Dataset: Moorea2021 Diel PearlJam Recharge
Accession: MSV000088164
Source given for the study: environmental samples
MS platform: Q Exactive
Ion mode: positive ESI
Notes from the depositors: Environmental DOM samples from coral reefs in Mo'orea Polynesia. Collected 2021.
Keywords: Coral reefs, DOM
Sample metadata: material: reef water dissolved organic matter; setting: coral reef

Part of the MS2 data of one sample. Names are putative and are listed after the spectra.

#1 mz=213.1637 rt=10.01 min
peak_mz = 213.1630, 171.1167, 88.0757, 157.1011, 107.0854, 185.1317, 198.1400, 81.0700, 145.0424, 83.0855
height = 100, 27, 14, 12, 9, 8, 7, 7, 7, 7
annotation = precursor, C13H15+, -, C12H13+, C8H11+, C14H17+, C15H18+•, C6H9+, -, C6H11+
#2 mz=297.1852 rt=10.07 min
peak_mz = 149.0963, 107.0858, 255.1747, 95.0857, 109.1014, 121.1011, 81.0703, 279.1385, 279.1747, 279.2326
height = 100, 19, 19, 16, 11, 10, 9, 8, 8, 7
annotation = C10H13O+, C8H11+, C18H23O+, C7H11+, C8H13+, C9H13+, C6H9+, -, C20H23O+, -
#3 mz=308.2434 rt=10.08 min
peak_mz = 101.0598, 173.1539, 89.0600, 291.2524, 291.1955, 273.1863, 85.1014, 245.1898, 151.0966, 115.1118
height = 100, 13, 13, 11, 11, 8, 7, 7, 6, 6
annotation = C5H9O2+, C10H21O2+, C4H9O2+, -, -, -, C6H13+, -, C6H15O4+, C7H15O+

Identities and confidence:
1 (213.1637): Composition C16H21+; not identified further.
2 (297.1852): Composition C20H25O2+; not identified further.
3 (308.2434): C15H34NO5+; most likely C15H30O5 as [M+NH4]+. No structure assigned.
